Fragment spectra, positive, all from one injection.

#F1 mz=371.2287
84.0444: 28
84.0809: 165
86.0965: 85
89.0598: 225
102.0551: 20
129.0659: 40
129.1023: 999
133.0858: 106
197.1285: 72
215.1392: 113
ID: Composition C17H31N4O5+; not identified further. Retention time: 148 s.
Fragment ions: 84.0809: C5H10N+; 86.0965: C5H12N+; 129.1023: C6H13N2O+; 197.1285: C10H17N2O2+; 215.1392: C10H19N2O3+

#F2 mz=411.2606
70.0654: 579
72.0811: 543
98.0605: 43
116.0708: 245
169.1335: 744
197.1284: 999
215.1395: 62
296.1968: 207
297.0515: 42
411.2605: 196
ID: Ion C20H35N4O5+, likely [M+H]+ of C20H34N4O5; structure open. Retention time: 148 s.
Fragment ions: 70.0654: C4H8N+; 72.0811: C4H10N+; 98.0605: C5H8NO+; 116.0708: C5H10NO2+; 169.1335: C9H17N2O+; 197.1284: C10H17N2O2+; 215.1395: C10H19N2O3+; 296.1968: C15H26N3O3+; 411.2605: precursor
Chance of each structure for C20H34N4O5 [M+H]+: CC(C)C(N)C(=O)N1CCCC1C(=O)NC(C(=O)N1CCCC1C(=O)O)C(C)C (in silico): 21%; Pro-Val-Val-Pro, CC(C)C(NC(=O)C1CCCN1)C(=O)NC(C(=O)N1CCCC1C(=O)O)C(C)C: 4%; other: 75%

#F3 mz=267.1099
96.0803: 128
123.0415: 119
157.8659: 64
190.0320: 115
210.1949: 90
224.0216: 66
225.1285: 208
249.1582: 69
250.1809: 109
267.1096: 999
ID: Not annotated. Retention time: 151 s.

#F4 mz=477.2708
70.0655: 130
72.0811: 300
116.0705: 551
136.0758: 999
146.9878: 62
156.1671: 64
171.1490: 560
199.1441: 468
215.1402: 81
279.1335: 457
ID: Ion C24H37N4O6+, likely [M+H]+ of C24H36N4O6; structure open. Retention time: 152 s.
Fragment ions: 70.0655: C4H8N+; 72.0811: C4H10N+; 116.0705: C5H10NO2+; 136.0758: C8H10NO+; 171.1490: C9H19N2O+; 199.1441: C10H19N2O2+; 279.1335: C14H19N2O4+
Chance of each structure for C24H36N4O6 [M+H]+: CC(C)C(N)C(=O)NC(C(=O)NC(Cc1ccc(O)cc1)C(=O)N1CCCC1C(=O)O)C(C)C (in silico): 22%; other: 78%

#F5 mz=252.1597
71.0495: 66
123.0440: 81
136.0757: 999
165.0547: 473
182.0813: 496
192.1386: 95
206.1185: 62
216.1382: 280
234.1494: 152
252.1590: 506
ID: C14H21NO3, [M+H]+: CCCC(C)NC(Cc1ccc(O)cc1)C(=O)O or an isomer (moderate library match). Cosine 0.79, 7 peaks. Retention time: 153 s.
Fragment ions: 123.0440: C7H7O2+; 136.0757: C8H10NO+; 165.0547: C9H9O3+; 182.0813: C9H12NO3+; 252.1590: precursor

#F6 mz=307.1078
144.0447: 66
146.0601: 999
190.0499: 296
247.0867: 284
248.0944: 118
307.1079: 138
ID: Composition C18H15N2O3+; not identified further. Retention time: 154 s.
Fragment ions: 144.0447: C9H6NO+; 146.0601: C9H8NO+; 190.0499: C10H8NO3+; 247.0867: C16H11N2O+; 248.0944: C16H12N2O+•; 307.1079: precursor

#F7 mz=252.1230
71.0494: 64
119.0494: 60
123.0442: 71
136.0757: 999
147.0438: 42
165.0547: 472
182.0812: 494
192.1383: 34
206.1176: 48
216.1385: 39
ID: Level 2: Tyr-C4:0 | C13H17NO4 | [M+H]+ | c1cc(O)ccc1CC(NC(=O)CCC)C(=O)O. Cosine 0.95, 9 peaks. Retention time: 154 s.
Fragment ions: 71.0494: C4H7O+; 119.0494: C8H7O+; 123.0442: C7H7O2+; 136.0757: C8H10NO+ tyrosine immonium; 147.0438: C9H7O2+; 165.0547: C9H9O3+; 182.0812: C9H12NO3+; 206.1176: C12H16NO2+

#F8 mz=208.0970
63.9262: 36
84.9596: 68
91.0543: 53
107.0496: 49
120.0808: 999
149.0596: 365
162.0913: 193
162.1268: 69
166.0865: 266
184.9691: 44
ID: N-acetylphenylalanine, C11H13NO3, [M+H]+, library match (level 2). SMILES CC(=O)NC(Cc1ccccc1)C(=O)O. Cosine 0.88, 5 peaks. Retention time: 164 s.
Fragment ions: 107.0496: C7H7O+; 120.0808: C8H10N+ phenylalanine immonium; 149.0596: C9H9O2+; 162.0913: C10H12NO+; 166.0865: C9H12NO2+

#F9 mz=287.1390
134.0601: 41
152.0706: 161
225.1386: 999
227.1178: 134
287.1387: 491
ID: Composition C16H19N2O3+; not identified further. Retention time: 164 s.
Fragment ions: 134.0601: C8H8NO+; 152.0706: C8H10NO2+; 225.1386: C15H17N2+; 227.1178: C14H15N2O+; 287.1387: precursor

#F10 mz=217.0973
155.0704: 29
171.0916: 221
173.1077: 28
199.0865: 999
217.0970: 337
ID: Ion C12H13N2O2+, likely [M+H]+ of C12H12N2O2; structure open. Retention time: 165 s.
Fragment ions: 171.0916: C11H11N2+; 199.0865: C12H11N2O+; 217.0970: precursor

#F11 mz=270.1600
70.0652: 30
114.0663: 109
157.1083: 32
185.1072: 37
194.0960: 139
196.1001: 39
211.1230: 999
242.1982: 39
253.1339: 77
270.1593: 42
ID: Ion C16H20N3O+, likely [M+H]+ of C16H19N3O; structure open. Retention time: 168 s.
Fragment ions: 114.0663: C4H8N3O+; 194.0960: C14H12N+; 211.1230: C14H15N2+; 253.1339: C16H17N2O+; 270.1593: precursor
Chance of each structure for C16H19N3O [M+H]+: CC(=O)NC1CNC2Cc3c[nH]c4cccc(c34)C2C1: 20%; other: 80%

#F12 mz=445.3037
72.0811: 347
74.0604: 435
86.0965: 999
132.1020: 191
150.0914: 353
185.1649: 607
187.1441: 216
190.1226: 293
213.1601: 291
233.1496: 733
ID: Ion C21H41N4O6+, likely [M+H]+ of C21H40N4O6; structure open. Retention time: 181 s.
Fragment ions: 72.0811: C4H10N+; 74.0604: C3H8NO+; 86.0965: C5H12N+; 132.1020: C6H14NO2+; 150.0914: C9H12NO+; 185.1649: C10H21N2O+; 187.1441: C9H19N2O2+; 190.1226: C12H16NO+; 213.1601: C11H21N2O2+; 233.1496: C10H21N2O4+

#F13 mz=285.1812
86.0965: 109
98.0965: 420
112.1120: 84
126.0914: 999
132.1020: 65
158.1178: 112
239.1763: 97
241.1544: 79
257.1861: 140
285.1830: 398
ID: Composition C14H25N2O4+; not identified further. Retention time: 185 s.
Fragment ions: 86.0965: C5H12N+; 98.0965: C6H12N+; 112.1120: C7H14N+; 126.0914: C7H12NO+; 132.1020: C6H14NO2+; 158.1178: C8H16NO2+; 239.1763: C13H23N2O2+; 241.1544: C12H21N2O3+; 257.1861: C13H25N2O3+; 285.1830: precursor

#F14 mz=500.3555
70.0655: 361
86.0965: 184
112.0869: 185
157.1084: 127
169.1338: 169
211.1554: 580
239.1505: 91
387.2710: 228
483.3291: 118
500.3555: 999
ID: Ion C23H46N7O5+, likely [M+H]+ of C23H45N7O5; structure open. Retention time: 201 s.
Fragment ions: 70.0655: C4H8N+; 86.0965: C5H12N+; 112.0869: C5H10N3+; 157.1084: C6H13N4O+; 169.1338: C9H17N2O+; 211.1554: C10H19N4O+; 239.1505: C11H19N4O2+; 387.2710: C17H35N6O4+; 483.3291: C23H43N6O5+; 500.3555: precursor

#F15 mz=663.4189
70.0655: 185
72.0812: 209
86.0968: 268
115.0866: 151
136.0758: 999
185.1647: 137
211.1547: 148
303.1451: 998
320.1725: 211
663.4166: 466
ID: Ion C32H55N8O7+, likely [M+H]+ of C32H54N8O7; structure open. Retention time: 202 s.
Fragment ions: 70.0655: C4H8N+; 72.0812: C4H10N+; 86.0968: C5H12N+; 115.0866: C5H11N2O+; 136.0758: C8H10NO+; 185.1647: C10H21N2O+; 211.1547: C10H19N4O+; 303.1451: C15H19N4O3+; 320.1725: C15H22N5O3+; 663.4166: precursor

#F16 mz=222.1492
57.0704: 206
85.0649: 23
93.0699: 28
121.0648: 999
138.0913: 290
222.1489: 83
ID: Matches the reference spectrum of C5:0 Tyramine. Formula C13H19NO2, ion [M+H]+, structure CCCCC(=O)NCCc1ccc(O)cc1. Retention time: 203 s.
Fragment ions: 57.0704: C4H9+; 85.0649: C5H9O+; 93.0699: C7H9+; 121.0648: C8H9O+; 138.0913: C8H12NO+; 222.1489: precursor

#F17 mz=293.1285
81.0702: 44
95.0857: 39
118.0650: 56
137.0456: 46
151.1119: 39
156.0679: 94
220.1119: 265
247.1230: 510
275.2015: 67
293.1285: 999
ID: Composition C18H17N2O2+; not identified further. Retention time: 207 s.
Fragment ions: 81.0702: C6H9+; 95.0857: C7H11+; 118.0650: C8H8N+; 156.0679: C10H8N2+•; 220.1119: C16H14N+; 247.1230: C17H15N2+; 293.1285: precursor
Chance of each structure for C18H16N2O2 [M+H]+: O=C(O)C1Cc2c([nH]c3ccccc23)C(c2ccccc2)N1: 17%; 2-(1H-indol-3-ylmethylideneamino)-3-phenylpropanoic acid, O=C(O)C(Cc1ccccc1)N=Cc1c[nH]c2ccccc12: 4%; other: 79%

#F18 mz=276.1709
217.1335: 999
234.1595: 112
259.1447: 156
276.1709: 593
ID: Best ion formula, uncertain: C15H22N3O2+. Retention time: 214 s.
Fragment ions: 217.1335: C13H17N2O+; 234.1595: C13H20N3O+; 259.1447: C15H19N2O2+; 276.1709: precursor

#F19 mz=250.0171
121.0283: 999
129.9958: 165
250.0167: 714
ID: Ion C11H8NO4S+, likely [M+H]+ of C11H7NO4S; structure open. Retention time: 214 s.
Fragment ions: 121.0283: C7H5O2+; 129.9958: C4H4NO2S+; 250.0167: precursor
Chance of each structure for C11H7NO4S [M+H]+: O=C(O)c1csc(C(=O)c2ccc(O)cc2)n1 (in silico): 8%; O=C(O)c1csc(C(=O)c2ccccc2O)n1 (in silico): 4%; other: 88%

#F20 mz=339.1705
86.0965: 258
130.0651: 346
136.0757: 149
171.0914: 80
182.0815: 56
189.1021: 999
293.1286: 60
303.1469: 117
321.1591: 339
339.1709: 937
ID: Ion C20H23N2O3+, likely [M+H]+ of C20H22N2O3; structure open. Retention time: 215 s.
Fragment ions: 86.0965: C5H12N+; 130.0651: C9H8N+; 136.0757: C8H10NO+; 171.0914: C11H11N2+; 182.0815: C9H12NO3+; 189.1021: C11H13N2O+; 293.1286: C18H17N2O2+; 321.1591: C20H21N2O2+; 339.1709: precursor

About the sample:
Source given for the study: environmental samples
Instrument: Q Exactive
Method: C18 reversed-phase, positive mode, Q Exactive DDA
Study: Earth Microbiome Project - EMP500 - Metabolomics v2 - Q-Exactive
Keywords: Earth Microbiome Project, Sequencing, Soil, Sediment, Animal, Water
